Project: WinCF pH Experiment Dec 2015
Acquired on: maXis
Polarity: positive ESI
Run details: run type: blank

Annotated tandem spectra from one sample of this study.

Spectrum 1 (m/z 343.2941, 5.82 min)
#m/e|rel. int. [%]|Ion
240.2307|100|C15H30NO+ (C4H9NO2 lost)
241.2331|17|
183.1712|11|
95.1041|7|
286.3002|6|
165.1630|5|C12H21+ (C7H18N2O3 lost)
124.9904|5|
153.1291|5|
133.9646|5|
116.0707|5|C5H10NO2+
186.8268|5|
192.0995|5|
319.1467|5|
109.1009|4|C8H13+
Assignment: Ion formula C19H39N2O3+; adduct and structure open. Likely class: Carboxylic acids and derivatives.

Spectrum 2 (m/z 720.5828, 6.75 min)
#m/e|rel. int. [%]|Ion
184.0710|100|
577.5207|44|C37H69O4+ (C3H14NO3P lost)
579.5334|17|C37H71O4+ (C3H12NO3P lost)
185.0784|17|
195.1478|16|
135.1152|15|C10H15+
168.0691|14|
365.1968|13|
555.2103|13|
485.8906|13|
435.8284|13|
450.9222|13|
467.3166|13|
374.0251|12|
Assignment: Level 3: PC O-32:0 | C40H82NO7P | [M+H]+.

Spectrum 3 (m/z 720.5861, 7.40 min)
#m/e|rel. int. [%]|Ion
184.0725|100|
577.5234|16|
313.2818|12|
579.5302|11|C37H71O4+ (C3H12NO3P lost)
578.5264|11|C33H73NO4P+ (C7H10O3 lost)
184.0387|7|
239.2313|6|
185.0779|6|
481.2613|5|
402.2067|5|
314.2789|5|
337.2092|5|
720.5832|5|
205.0910|4|
Assignment: ether phosphatidylcholine; PC O-32:0; C40H82NO7P; [M+H]+.

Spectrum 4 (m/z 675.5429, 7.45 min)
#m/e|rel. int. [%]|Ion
184.0721|100|
185.0738|34|
474.9841|19|
98.9832|18|H4O4P+
173.1268|17|C8H17N2O2+
179.0354|16|
435.3303|15|C22H48N2O4P+
292.3018|15|
320.2236|15|
415.7298|14|
301.1777|14|
126.0537|14|C6H8NO2+
650.6370|14|
278.1284|13|
Assignment: Level 3: SM 32:1;O2 | C37H75N2O6P | [M+H]+. Sum composition; the individual chains are not resolved.

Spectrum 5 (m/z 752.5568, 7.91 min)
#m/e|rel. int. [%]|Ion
184.0711|100|
204.0845|21|
361.2713|19|C23H37O3+
362.2810|15|
185.0731|15|
186.0784|14|
111.1164|13|C8H15+
138.0547|13|C7H8NO2+
168.0636|13|
392.2890|12|C20H43NO4P+
613.5631|11|
713.3912|11|
697.4695|10|
199.1510|9|
Assignment: Ion formula probably C43H79NO7P+. Likely class: Glycerophospholipids.

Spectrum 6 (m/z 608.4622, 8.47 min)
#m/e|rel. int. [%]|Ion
184.0719|100|
104.1079|60|
608.4634|50|precursor
494.5670|20|
590.4682|17|
422.7958|16|
605.5019|16|
185.0803|15|C9H13O4+
118.0877|15|
590.4410|14|
250.2592|12|
333.2922|12|
171.0483|12|
337.2050|12|
Assignment: [M+H]+ of LPC 24:0, C32H66NO7P (rule-based lipid annotation). The spectrum gives chain length, not branching or attachment site.

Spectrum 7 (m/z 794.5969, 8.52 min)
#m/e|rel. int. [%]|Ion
184.0723|100|
186.0795|13|
185.0723|12|
204.0812|11|C15H10N+
653.5500|10|
735.4572|10|
508.5410|8|C34H70NO+
651.5410|7|
606.5489|7|
125.0014|7|
737.4427|7|
652.4681|6|C37H67NO6P+ (C9H18O lost)
494.5586|6|
352.2857|6|C21H38NO3+
Assignment: Lipid: PC O-38:5 (C46H84NO7P, [M+H]+). Only the total of carbons and double bonds is known.

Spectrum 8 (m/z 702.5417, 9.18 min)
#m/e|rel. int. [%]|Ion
184.0715|100|
339.2870|15|C21H39O3+
337.2736|14|C21H37O3+
185.0763|8|
364.2575|8|C18H39NO4P+
279.2681|5|C19H35O+
563.5389|5|C37H71O3+ (C2H6NO4P lost)
338.2789|5|
135.1181|5|
562.5234|4|
340.2924|4|
273.2169|3|
565.5556|3|
561.5021|3|
Assignment: Ion formula C39H77NO7P+; adduct and structure open. Likely class: Glycerophospholipids.

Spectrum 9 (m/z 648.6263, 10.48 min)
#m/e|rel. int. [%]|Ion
264.2679|100|C18H34N+
265.2696|29|
645.6035|26|
252.2664|24|C17H34N+
630.6066|20|
646.6217|20|
282.2787|19|C18H36NO+
139.0859|11|
492.5468|10|C34H70N+ (C8H12O3 lost)
281.1700|10|
264.3235|10|
143.0793|9|
286.3063|9|
237.2252|8|
Assignment: [M+H]+ of Cer 18:1;O2/24:1, C42H81NO3 (rule-based lipid annotation).

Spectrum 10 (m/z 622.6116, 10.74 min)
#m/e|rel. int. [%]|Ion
264.2670|100|C18H34N+
282.2791|18|C18H36NO+
265.2692|18|
252.2680|12|C17H34N+
508.5498|11|
605.6060|8|
102.0643|7|
121.1021|7|
604.6050|7|
619.5992|6|
253.2691|6|
149.1407|5|
351.2978|5|
201.1526|5|
Assignment: ceramide; Cer 18:1;O2/22:0; C40H79NO3; [M+H]+. Double-bond positions are not determined.

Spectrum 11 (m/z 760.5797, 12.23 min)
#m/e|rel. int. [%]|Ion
184.0725|100|
760.5824|8|precursor
522.5943|7|C36H76N+
303.0707|6|
757.6316|6|
185.0746|6|
575.1139|6|
164.0036|6|
186.0773|6|
471.4545|5|C33H59O+
494.3702|5|
757.5809|5|
490.3738|5|
125.0791|5|
Assignment: Fragments are those of a phosphatidylcholine. Mass fits PC 34:1, C42H82NO8P, as [M+H]+.

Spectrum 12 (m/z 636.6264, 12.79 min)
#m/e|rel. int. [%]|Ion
264.2666|100|C18H34N+
282.2788|21|C18H36NO+
265.2684|18|
268.2993|18|C18H38N+
510.5562|11|C34H72NO+ (C7H10O2 lost)
262.2476|9|
636.6276|9|precursor
253.2711|9|
252.2640|9|
580.5945|8|
538.6029|8|
264.3232|8|
282.3120|8|
283.2801|8|
Assignment: ceramide; Cer 18:1;O2/23:0; C41H81NO3; [M+H]+.

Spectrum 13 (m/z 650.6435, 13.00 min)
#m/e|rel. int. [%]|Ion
264.2679|100|C18H34N+
282.2781|25|C18H36NO+
265.2712|19|
283.2825|10|
632.6274|7|C42H82NO2+ (H2O lost)
647.6324|7|
633.6300|6|
266.2714|6|
284.2962|6|
252.2729|5|
276.9297|4|
538.5923|4|
190.1045|4|
242.2890|4|
Assignment: Head-group and chain ions give ceramide: Cer 18:1;O2/24:0, C42H83NO3, [M+H]+. Double-bond positions are not determined.

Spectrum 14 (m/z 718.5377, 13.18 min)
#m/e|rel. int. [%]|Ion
577.5192|100|C37H69O4+ (C2H8NO4P lost)
184.0723|95|
575.5050|88|C37H67O4+ (C2H10NO4P lost)
578.5220|35|
576.5075|29|
339.2873|15|C21H39O3+
308.2888|14|
579.5300|14|C37H71O4+ (C2H6NO4P lost)
580.5328|11|
313.2695|10|
184.0359|10|C4H11NO5P+
309.3571|10|
542.4935|9|C36H64NO2+ (C3H13O6P lost)
124.0300|8|
Assignment: Ion formula C39H77NO8P+; adduct and structure open. Likely class: Glycerophospholipids.
